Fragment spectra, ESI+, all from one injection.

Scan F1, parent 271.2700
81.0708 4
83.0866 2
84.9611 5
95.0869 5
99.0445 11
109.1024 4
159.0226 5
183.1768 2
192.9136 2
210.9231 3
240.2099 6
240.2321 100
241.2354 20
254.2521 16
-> Not annotated. Retention time: 4.3 min.

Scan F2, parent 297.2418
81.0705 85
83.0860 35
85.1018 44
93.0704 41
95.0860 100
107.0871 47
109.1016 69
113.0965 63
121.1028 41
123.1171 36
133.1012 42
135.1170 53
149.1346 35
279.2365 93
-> Ion formula C18H33O3+; adduct and structure open. Retention time: 5.1 min.

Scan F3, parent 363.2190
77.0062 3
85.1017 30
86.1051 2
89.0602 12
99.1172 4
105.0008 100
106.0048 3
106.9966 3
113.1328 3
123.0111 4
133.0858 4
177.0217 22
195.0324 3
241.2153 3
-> Likely formula C18H34O5S ([M+H]+, ion C18H35O5S+). Retention time: 5.3 min.
Ranked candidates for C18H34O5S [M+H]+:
- CCCCCCCCCCCCOC(=O)CCS(=O)CCC(=O)O (in silico) 12%
- not listed 88%

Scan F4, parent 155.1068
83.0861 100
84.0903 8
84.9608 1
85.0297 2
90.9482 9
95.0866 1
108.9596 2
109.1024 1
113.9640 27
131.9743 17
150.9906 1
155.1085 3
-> Ion formula C9H15O2+; adduct and structure open. Retention time: 4.9 min.
Ranked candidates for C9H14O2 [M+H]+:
- [(E)-hex-3-enyl] prop-2-enoate, C=CC(=O)OCCC=CCC 21%
- not listed 79%

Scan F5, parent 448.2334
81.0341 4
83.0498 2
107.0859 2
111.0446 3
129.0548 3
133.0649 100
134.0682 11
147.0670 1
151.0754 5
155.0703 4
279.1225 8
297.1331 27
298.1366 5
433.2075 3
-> Likely formula C24H30O7 ([M+NH4]+, ion C24H34NO7+). Retention time: 4.6 min.

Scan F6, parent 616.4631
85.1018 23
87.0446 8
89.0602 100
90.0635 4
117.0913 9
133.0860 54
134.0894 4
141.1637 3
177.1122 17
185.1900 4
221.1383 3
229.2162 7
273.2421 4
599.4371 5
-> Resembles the [M+NH4]+ spectrum of Polidocanol (CCCCCCCCCCCCOCCOCCOCCOCCOCCOCCOCCOCCOCCO, m/z 600.4681); the precursor differs by +O. Ion C30H66NO11+, neutral C30H62O11. Most simply an extra oxygen (hydroxylated or oxidized form), position undetermined. Treat the relationship as a lead only. Retention time: 5.2 min.

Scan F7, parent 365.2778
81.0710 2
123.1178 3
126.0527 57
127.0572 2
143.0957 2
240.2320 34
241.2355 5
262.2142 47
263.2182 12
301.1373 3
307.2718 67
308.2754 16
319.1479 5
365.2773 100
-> Lauramidopropyl betaine, CCCCCCCCCCCC(=O)NCCC[N+](C)(C)CC(=O)[O-] or a close isomer (C19H38N2O3, [M+Na]+). Retention time: 4.3 min.
Ranked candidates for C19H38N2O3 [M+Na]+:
- Lauramidopropyl betaine, CCCCCCCCCCCC(=O)NCCC[N+](C)(C)CC(=O)[O-] 92%
- not listed 8%

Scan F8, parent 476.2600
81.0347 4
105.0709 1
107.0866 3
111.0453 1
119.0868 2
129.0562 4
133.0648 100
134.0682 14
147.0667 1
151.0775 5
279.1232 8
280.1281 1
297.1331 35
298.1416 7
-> Not annotated. Retention time: 4.6 min.

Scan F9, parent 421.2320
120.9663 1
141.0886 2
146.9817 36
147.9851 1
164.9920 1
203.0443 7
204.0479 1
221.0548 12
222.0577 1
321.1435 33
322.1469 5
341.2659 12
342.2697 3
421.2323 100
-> Ion formula C18H39NaO7P+; adduct and structure open. Class: Organic phosphoric acids and derivatives. Retention time: 5.3 min.

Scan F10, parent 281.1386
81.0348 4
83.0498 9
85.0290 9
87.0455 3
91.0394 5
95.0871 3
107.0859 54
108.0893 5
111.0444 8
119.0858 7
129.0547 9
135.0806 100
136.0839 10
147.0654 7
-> Ion formula C15H21O5+; adduct and structure open. Retention time: 4.9 min.
Ranked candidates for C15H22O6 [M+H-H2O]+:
- Cc1ccc(C2OC(CO)C(O)C(C(O)CO)O2)cc1C 9%
- Cc1ccc(C2OCC(O)C(C(O)C(O)CO)O2)c(C)c1 5%
- not listed 86%

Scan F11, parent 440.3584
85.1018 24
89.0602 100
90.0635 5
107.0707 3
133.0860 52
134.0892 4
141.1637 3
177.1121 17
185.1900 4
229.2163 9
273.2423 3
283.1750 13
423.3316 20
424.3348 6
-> Likely formula C22H46O7 ([M+NH4]+, ion C22H50NO7+). Class: Organooxygen compounds. Retention time: 5.3 min.
Ranked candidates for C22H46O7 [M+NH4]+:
- CCCCCCCCCCOCCOCCOCCOCCOCCOCCO 45%
- CC(C)CCCCCCCOCCOCCOCCOCCOCCOCCO 6%
- not listed 49%

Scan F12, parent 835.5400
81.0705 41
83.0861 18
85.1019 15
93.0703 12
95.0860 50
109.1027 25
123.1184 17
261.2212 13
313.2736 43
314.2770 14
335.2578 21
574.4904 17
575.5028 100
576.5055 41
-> Likely formula C43H79O13P ([M+H]+, ion C43H80O13P+). Retention time: 5.2 min.

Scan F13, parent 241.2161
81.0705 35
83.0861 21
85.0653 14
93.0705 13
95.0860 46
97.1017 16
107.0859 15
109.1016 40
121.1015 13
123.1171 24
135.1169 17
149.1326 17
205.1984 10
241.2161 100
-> Ion formula C15H29O2+; adduct and structure open. Retention time: 5.3 min.

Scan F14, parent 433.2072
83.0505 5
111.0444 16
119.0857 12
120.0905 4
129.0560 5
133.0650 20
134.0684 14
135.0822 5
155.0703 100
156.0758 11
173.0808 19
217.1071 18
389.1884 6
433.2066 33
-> Ion formula C20H33O10+; adduct and structure open. Another ion of the same compound would help confirm this. Retention time: 4.8 min.

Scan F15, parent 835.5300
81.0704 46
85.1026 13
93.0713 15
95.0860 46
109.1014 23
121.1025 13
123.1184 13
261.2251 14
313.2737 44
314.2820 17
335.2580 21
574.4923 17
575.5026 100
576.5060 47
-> Likely formula C43H79O13P ([M+H]+, ion C43H80O13P+). Retention time: 5.1 min.

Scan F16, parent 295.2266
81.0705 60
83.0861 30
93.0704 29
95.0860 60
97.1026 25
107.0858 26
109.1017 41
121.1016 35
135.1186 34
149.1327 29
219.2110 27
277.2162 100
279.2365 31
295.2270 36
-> Ion formula C18H31O3+; adduct and structure open. Retention time: 5.2 min.

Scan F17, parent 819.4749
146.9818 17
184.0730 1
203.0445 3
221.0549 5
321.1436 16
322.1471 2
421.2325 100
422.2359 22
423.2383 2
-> Ion formula C36H78NaO14P2+; adduct and structure open. Class: Organic phosphoric acids and derivatives. Retention time: 5.3 min.

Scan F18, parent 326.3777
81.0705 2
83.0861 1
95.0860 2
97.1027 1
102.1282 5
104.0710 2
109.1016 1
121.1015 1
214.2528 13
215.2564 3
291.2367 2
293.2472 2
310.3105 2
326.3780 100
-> Ion formula C22H48N+; adduct and structure open. Retention time: 5.3 min.

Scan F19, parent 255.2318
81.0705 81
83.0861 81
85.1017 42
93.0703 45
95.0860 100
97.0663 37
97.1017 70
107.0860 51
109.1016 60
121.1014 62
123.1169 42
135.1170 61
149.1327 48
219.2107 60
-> Ion formula C16H31O2+; adduct and structure open. Retention time: 5.2 min.

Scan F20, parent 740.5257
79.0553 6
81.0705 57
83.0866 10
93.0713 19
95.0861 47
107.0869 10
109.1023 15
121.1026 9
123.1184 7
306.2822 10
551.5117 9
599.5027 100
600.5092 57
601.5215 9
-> phosphatidylethanolamine; PE 36:4; C41H74NO8P; [M+H]+. Retention time: 4.4 min.

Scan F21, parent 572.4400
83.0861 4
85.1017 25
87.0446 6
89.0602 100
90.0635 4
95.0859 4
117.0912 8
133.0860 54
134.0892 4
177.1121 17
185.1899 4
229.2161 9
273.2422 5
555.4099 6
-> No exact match. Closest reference: Polidocanol, CCCCCCCCCCCCOCCOCCOCCOCCOCCOCCOCCOCCOCCO ([M+NH4]+ 600.4681), shifted by -28.0313 (-C2H4). Likely C28H58O10, observed as [M+NH4]+. Probably C2H4 fewer (chain two carbons shorter); the site is not known. Treat the relationship as a lead only. Retention time: 5.2 min.

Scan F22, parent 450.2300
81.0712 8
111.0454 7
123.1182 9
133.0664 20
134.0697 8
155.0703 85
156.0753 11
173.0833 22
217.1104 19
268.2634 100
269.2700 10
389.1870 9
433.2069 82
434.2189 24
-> Ion formula C20H36NO10+; adduct and structure open. Retention time: 4.8 min.

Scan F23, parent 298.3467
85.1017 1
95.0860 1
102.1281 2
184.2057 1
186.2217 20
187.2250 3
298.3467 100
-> Ion formula C20H44N+; adduct and structure open. Retention time: 5.2 min.

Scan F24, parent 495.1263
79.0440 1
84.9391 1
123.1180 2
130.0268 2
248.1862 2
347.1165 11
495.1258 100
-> No annotation. Retention time: 4.6 min.

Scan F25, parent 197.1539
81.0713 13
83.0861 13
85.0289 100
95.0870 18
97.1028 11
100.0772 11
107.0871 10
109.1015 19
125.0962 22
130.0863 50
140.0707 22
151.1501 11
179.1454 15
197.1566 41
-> Ion formula C12H21O2+; adduct and structure open. Retention time: 4.8 min.

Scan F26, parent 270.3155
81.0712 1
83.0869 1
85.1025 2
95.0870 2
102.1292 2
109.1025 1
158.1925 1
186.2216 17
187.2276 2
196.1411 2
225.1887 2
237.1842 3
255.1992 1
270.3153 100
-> Ion formula C18H40N+; adduct and structure open. Retention time: 5.0 min.

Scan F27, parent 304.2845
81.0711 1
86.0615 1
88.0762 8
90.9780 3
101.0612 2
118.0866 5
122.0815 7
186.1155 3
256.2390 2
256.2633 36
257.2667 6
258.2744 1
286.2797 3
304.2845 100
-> Ion formula C17H38NO3+; adduct and structure open. Retention time: 4.8 min.

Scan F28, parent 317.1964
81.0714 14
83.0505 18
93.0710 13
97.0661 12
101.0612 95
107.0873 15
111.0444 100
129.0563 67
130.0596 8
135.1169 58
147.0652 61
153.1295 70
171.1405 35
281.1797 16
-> Likely formula C16H28O6 ([M+H]+, ion C16H29O6+). Retention time: 4.3 min.

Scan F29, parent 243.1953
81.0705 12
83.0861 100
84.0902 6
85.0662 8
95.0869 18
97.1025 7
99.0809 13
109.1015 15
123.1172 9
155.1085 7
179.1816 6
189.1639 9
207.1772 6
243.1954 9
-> Likely formula C14H26O3 ([M+H]+, ion C14H27O3+). Retention time: 5.0 min.

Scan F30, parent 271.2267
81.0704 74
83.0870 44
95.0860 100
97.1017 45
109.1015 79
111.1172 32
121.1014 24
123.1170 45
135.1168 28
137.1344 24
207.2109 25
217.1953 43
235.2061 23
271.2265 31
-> Likely formula C16H30O3 ([M+H]+, ion C16H31O3+). Retention time: 5.3 min.

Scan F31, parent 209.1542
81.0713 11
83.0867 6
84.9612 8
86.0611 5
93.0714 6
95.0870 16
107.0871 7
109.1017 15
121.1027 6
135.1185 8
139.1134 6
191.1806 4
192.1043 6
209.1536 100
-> Ion formula C13H21O2+; adduct and structure open. Retention time: 4.8 min.

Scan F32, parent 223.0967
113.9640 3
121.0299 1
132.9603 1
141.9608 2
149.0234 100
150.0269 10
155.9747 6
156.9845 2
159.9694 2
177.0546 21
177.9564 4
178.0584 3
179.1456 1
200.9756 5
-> C12H14O4, seen as [M+H]+; assigned to Diethyl phthalate, CCOC(=O)c1ccccc1C(=O)OCC. Retention time: 4.4 min.
Ranked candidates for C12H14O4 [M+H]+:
- Diethyl phthalate, CCOC(=O)c1ccccc1C(=O)OCC 91%
- not listed 9%

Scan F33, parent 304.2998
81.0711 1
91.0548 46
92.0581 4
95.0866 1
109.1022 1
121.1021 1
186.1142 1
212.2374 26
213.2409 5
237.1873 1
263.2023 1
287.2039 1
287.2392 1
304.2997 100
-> Benzododecinium, CCCCCCCCCCCC[N+](C)(C)Cc1ccccc1 or a close isomer (C21H38N, [M]+). Retention time: 5.3 min.
Ranked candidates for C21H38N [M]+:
- Benzododecinium, CCCCCCCCCCCC[N+](C)(C)Cc1ccccc1 96%
- not listed 4%

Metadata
MS platform: Q-Exactive
Study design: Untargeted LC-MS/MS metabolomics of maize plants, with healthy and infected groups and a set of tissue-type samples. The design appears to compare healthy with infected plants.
Run type: blank
Method: Q-Exactive LC-MS/MS
Project: 3D-Maize I
